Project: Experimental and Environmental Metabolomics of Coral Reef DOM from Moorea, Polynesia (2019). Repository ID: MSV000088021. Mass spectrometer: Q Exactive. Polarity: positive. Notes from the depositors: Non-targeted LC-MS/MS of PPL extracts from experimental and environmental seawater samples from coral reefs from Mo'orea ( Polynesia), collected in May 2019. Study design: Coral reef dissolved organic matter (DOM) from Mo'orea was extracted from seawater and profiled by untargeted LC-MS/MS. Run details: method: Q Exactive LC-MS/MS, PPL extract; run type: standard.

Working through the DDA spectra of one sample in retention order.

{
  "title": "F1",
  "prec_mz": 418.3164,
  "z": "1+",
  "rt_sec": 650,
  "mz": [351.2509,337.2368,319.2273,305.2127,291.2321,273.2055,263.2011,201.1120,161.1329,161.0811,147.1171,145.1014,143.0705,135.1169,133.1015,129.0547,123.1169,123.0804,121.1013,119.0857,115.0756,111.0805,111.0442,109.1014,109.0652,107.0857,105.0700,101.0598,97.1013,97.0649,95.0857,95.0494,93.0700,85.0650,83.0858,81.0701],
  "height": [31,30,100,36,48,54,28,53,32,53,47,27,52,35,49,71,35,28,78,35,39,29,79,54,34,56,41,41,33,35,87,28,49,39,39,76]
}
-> Ion C22H44NO6+, likely [M+NH4]+ of C22H40O6; structure open. (p = 0.99).
Peaks:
337.2368 C20H33O4+ (loss of C2H11NO2)
319.2273 C20H31O3+ (loss of C2H13NO3)
291.2321 C19H31O2+
273.2055 C15H29O4+
201.1120 C10H17O4+
161.1329 C12H17+
161.0811 C7H13O4+
147.1171 C11H15+
145.1014 C11H13+
143.0705 C7H11O3+
135.1169 C10H15+
133.1015 C10H13+
129.0547 C6H9O3+
123.1169 C9H15+
123.0804 C8H11O+
121.1013 C9H13+
119.0857 C9H11+
115.0756 C6H11O2+
111.0805 C7H11O+
111.0442 C6H7O2+
109.1014 C8H13+
109.0652 C7H9O+
107.0857 C8H11+
105.0700 C8H9+
101.0598 C5H9O2+
97.1013 C7H13+
97.0649 C6H9O+
95.0857 C7H11+
95.0494 C6H7O+
93.0700 C7H9+
85.0650 C5H9O+
83.0858 C6H11+
81.0701 C6H9+

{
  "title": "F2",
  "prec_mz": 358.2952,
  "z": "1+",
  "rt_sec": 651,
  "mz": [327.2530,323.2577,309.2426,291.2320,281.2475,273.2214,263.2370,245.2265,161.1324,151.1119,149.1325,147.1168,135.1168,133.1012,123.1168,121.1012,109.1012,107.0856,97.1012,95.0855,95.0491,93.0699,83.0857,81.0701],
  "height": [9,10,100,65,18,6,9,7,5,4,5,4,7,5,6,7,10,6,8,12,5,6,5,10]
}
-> Ion C20H40NO4+, likely [M+NH4]+ of C20H36O4; structure open. (p = 0.98).
Peaks:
327.2530 C19H35O4+ (loss of CH5N)
323.2577 C20H35O3+ (loss of H2O + NH3)
309.2426 C19H33O3+ (loss of CH7NO)
291.2320 C19H31O2+ (loss of CH9NO2)
281.2475 C18H33O2+ (loss of C2H7NO2)
273.2214 C19H29O+ (loss of CH11NO3)
263.2370 C18H31O+ (loss of C2H9NO3)
245.2265 C18H29+
161.1324 C12H17+
151.1119 C10H15O+
149.1325 C11H17+
147.1168 C11H15+
135.1168 C10H15+
133.1012 C10H13+
123.1168 C9H15+
121.1012 C9H13+
109.1012 C8H13+
107.0856 C8H11+
97.1012 C7H13+
95.0855 C7H11+
95.0491 C6H7O+
93.0699 C7H9+
83.0857 C6H11+
81.0701 C6H9+

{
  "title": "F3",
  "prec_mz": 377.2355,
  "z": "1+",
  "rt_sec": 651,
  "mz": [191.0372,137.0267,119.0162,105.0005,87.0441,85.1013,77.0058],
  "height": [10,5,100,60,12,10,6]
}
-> Ion C19H37O5S+, likely [M+H]+ of C19H36O5S; structure open. (p = 0.92).
Peaks:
191.0372 C7H11O4S+
137.0267 C4H9O3S+
119.0162 C4H7O2S+
105.0005 C3H5O2S+
87.0441 C4H7O2+
85.1013 C6H13+
77.0058 C2H5OS+
